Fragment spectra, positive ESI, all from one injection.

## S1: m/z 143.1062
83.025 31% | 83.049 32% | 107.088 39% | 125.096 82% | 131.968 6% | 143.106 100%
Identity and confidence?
Likely formula C8H14O2 ([M+H]+, ion C8H15O2+). Estimated probability 0.97. tR 1.0 min.
Candidates for C8H14O2 [M+H]+, with the chance of each: gamma-Octanolactone, CCCCC1CCC(=O)O1, p=0.37; 5-methyl-3-prop-2-enyloxolan-2-ol, C=CCC1CC(C)OC1O, p=0.05; 6-prop-2-enyloxan-2-ol, C=CCC1CCCC(O)O1, p=0.03; other, p=0.55
Annotated peaks: 143.106 = precursor; 125.096 = C8H13O+ (H2O lost); 83.049 = C5H7O+ (C3H8O lost)

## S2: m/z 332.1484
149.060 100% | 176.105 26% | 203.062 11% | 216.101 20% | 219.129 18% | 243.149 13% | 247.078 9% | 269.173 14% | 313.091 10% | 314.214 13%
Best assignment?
Composition C18H22NO5+; not identified further. Estimated probability 0.92. tR 1.1 min.
Annotated peaks: 216.101 = C13H14NO2+; 149.060 = C9H9O2+

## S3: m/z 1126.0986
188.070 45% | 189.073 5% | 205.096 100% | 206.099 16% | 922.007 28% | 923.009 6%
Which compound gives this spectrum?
No annotation. tR 1.4 min.

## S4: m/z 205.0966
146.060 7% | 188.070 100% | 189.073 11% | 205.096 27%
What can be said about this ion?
Composition C11H13N2O2+; not identified further. Class: Indoles and derivatives. Estimated probability 1.00. tR 1.4 min.
Annotated peaks: 205.096 = precursor; 188.070 = C11H10NO2+ (NH3 lost); 146.060 = C9H8NO+ (C2H5NO lost)

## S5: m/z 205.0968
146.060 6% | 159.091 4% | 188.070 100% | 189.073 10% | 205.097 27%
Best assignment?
Composition C11H13N2O2+; not identified further. Class: Indoles and derivatives. Estimated probability 1.00. tR 1.4 min.
Annotated peaks: 205.097 = precursor; 188.070 = C11H10NO2+ (NH3 lost); 159.091 = C10H11N2+ (CH2O2 lost); 146.060 = C9H8NO+ (C2H5NO lost)

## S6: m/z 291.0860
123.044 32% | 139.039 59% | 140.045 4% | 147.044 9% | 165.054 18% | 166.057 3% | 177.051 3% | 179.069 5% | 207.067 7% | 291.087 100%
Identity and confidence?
C15H14O6, [M+H]+: epicatechin or an isomer (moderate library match). Oc1cc(O)c2c(c1)OC(c1ccc(O)c(O)c1)C(O)C2 The spectrum does not separate it from 3`,4,4`,5,7-Pentahydroxyflavan (Oc1cc(O)c2c(c1)OC(c1ccc(O)c(O)c1)CC2O). Class: Phenylpropanoids and polyketides / Flavonoids. tR 2.1 min.
Annotated peaks: 291.087 = precursor; 207.067 = C11H11O4+ (C4H4O2 lost); 179.069 = C10H11O3+; 165.054 = C9H9O3+; 147.044 = C9H7O2+; 139.039 = C7H7O3+; 123.044 = C7H7O2+

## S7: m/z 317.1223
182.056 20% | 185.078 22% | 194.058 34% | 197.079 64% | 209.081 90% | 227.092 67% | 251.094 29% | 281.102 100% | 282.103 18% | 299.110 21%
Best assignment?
Composition C14H21O8+; not identified further. May be an in-source fragment. Estimated probability 0.98. tR 2.2 min.
Annotated peaks: 299.110 = C14H19O7+ (H2O lost); 281.102 = C14H17O6+ (2 H2O lost); 227.092 = C11H15O5+ (C3H6O3 lost); 209.081 = C11H13O4+; 197.079 = C10H13O4+

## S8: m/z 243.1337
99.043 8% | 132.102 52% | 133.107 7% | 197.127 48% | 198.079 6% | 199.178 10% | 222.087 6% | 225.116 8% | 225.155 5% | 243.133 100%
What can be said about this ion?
Likely formula C11H18N2O4 ([M+H]+, ion C11H19N2O4+). Class: Carboxylic acids and derivatives. Estimated probability 0.95. tR 2.4 min.
Candidates for C11H18N2O4 [M+H]+, with the chance of each: Pyroglutamylleucine, CC(C)CC(NC(=O)C1CCC(=O)N1)C(=O)O, p=0.37; 2-[(5-oxopyrrolidine-2-carbonyl)amino]hexanoic acid, CCCCC(NC(=O)C1CCC(=O)N1)C(=O)O, p=0.08; PyroglutamylIsoleucine, CCC(C)C(NC(=O)C1CCC(=O)N1)C(=O)O, p=0.07; other, p=0.48
Annotated peaks: 243.133 = precursor; 197.127 = C10H17N2O2+ (CH2O2 lost); 132.102 = C6H14NO2+; 99.043 = C5H7O2+

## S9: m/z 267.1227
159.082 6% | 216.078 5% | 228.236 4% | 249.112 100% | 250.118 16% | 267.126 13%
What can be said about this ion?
Likely formula C14H18O5 ([M+H]+, ion C14H19O5+). Estimated probability 0.92. tR 2.5 min.
Annotated peaks: 249.112 = C14H17O4+ (H2O lost)

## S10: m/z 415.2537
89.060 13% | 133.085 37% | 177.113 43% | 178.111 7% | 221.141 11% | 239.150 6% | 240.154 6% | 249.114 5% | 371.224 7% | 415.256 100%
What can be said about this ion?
[M+H]+ of C18H38O10. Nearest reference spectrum Nonaethylene glycol, OCCOCCOCCOCCOCCOCCOCCOCCOCCO; the fit is partial, so an isomer is as likely. Class: Organic oxygen compounds > Organooxygen compounds. tR 2.6 min.
Annotated peaks: 415.256 = precursor; 371.224 = C16H35O9+ (C2H4O lost); 239.150 = C10H23O6+; 177.113 = C8H17O4+; 133.085 = C6H13O3+; 89.060 = C4H9O2+

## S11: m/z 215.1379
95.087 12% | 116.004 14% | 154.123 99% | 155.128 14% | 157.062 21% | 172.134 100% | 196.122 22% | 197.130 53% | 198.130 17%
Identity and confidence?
Likely formula C10H18N2O3 ([M+H]+, ion C10H19N2O3+). Estimated probability 0.95. tR 2.6 min.
Candidates for C10H18N2O3 [M+H]+, with the chance of each: Dethiobiotin, CC1NC(=O)NC1CCCCCC(=O)O, p=0.38; 2-[1-[(carbamoylamino)methyl]cyclohexyl]acetic acid, NC(=O)NCC1(CC(=O)O)CCCCC1, p=0.16; other, p=0.46
Annotated peaks: 197.130 = C10H17N2O2+ (H2O lost); 172.134 = C9H18NO2+ (HNCO lost); 154.123 = C9H16NO+ (CH3NO2 lost)

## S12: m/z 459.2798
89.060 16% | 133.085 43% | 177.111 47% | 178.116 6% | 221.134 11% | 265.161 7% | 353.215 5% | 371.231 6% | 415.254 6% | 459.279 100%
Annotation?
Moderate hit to decaethylene glycol, OCCOCCOCCOCCOCCOCCOCCOCCOCCOCCO; C20H42O11 as [M+H]+. The formula is firmer than the structure. Belongs to Organooxygen compounds. tR 2.7 min.
Annotated peaks: 459.279 = precursor; 415.254 = C18H39O10+ (C2H4O lost); 353.215 = C16H33O8+; 221.134 = C17H17+; 177.111 = C8H17O4+; 133.085 = C6H13O3+; 89.060 = C4H9O2+

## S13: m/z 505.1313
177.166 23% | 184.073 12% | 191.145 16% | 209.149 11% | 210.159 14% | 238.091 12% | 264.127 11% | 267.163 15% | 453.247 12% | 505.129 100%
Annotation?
Unknown. tR 2.9 min.

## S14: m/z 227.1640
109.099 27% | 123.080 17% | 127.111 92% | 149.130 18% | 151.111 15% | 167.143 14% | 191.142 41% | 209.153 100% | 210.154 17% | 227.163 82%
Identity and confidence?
Composition C13H23O3+; not identified further. Estimated probability 1.00. tR 2.9 min.
Annotated peaks: 227.163 = precursor; 209.153 = C13H21O2+ (H2O lost); 191.142 = C13H19O+ (2 H2O lost); 167.143 = C11H19O+ (C2H4O2 lost); 151.111 = C10H15O+ (C3H8O2 lost); 127.111 = C8H15O+; 123.080 = C8H11O+

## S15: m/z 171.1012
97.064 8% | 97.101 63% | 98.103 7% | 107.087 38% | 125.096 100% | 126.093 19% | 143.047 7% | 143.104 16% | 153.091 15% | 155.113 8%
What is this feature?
Composition C9H15O3+; not identified further. Estimated probability 0.98. tR 3.1 min.
Candidates for C9H14O3 [M+H]+, with the chance of each: 3-butyl-3-methyloxolane-2,5-dione, CCCCC1(C)CC(=O)OC1=O, p=0.05; 3,3,4,4-tetramethyloxane-2,6-dione, CC1(C)CC(=O)OC(=O)C1(C)C, p=0.05; 3-methyl-3-propyloxane-2,6-dione, CCCC1(C)CCC(=O)OC1=O, p=0.03; other, p=0.87
Annotated peaks: 153.091 = C9H13O2+ (H2O lost); 125.096 = C8H13O+ (CH2O2 lost); 97.101 = C7H13+ (C2H2O3 lost); 97.064 = C6H9O+ (C3H6O2 lost)

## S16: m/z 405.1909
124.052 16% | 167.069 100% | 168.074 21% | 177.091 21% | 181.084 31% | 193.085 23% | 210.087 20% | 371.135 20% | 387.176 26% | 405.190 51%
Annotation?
Composition C22H29O7+; not identified further. Estimated probability 0.94. tR 3.1 min.
Annotated peaks: 193.085 = C11H13O3+; 181.084 = C10H13O3+; 177.091 = C11H13O2+; 167.069 = C9H11O3+

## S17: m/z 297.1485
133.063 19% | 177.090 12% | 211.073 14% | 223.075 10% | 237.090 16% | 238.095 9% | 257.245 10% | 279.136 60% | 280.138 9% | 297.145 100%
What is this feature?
Composition C19H21O3+; not identified further. Estimated probability 0.98. tR 3.3 min.
Candidates for C19H20O3 [M+H]+, with the chance of each: Cryptotanshinone, CC1COC2=C1C(=O)C(=O)c1c2ccc2c1CCCC2(C)C, p=0.10; other, p=0.90
Annotated peaks: 297.145 = precursor; 279.136 = C19H19O2+ (H2O lost); 237.090 = C16H13O2+ (C3H8O lost); 223.075 = C15H11O2+ (C4H10O lost); 177.090 = C11H13O2+; 133.063 = C9H9O+

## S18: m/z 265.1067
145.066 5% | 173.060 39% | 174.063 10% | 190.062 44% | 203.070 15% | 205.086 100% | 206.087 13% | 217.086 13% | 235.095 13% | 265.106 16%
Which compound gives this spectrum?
Composition C14H17O5+; not identified further. Estimated probability 1.00. tR 3.6 min.
Annotated peaks: 265.106 = precursor; 235.095 = C13H15O4+ (CH2O lost); 217.086 = C13H13O3+ (CH4O2 lost); 205.086 = C12H13O3+ (C2H4O2 lost); 203.070 = C12H11O3+ (C2H6O2 lost); 173.060 = C11H9O2+ (C3H8O3 lost)

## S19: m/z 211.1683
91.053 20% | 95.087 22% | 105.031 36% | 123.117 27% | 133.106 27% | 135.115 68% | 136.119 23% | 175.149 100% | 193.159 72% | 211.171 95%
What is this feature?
Composition C13H23O2+; not identified further. Estimated probability 0.98. tR 3.9 min.
Annotated peaks: 211.171 = precursor; 193.159 = C13H21O+ (H2O lost); 175.149 = C13H19+ (2 H2O lost); 123.117 = C9H15+ (C4H8O2 lost); 95.087 = C7H11+; 91.053 = C7H7+

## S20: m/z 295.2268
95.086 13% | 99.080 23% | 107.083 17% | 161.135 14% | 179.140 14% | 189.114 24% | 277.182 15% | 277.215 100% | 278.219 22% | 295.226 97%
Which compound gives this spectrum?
Composition C18H31O3+; not identified further. Estimated probability 1.00. tR 4.1 min.
Annotated peaks: 295.226 = precursor; 277.215 = C18H29O2+ (H2O lost); 99.080 = C6H11O+; 95.086 = C7H11+

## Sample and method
Organism or sample type: Homo sapiens
Acquired on: maXis
Preparation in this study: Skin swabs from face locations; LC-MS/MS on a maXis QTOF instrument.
This injection: treatment: Colgate facial cleanser; material: facial skin swab; time: day 1, 4 hours after first use
Dataset: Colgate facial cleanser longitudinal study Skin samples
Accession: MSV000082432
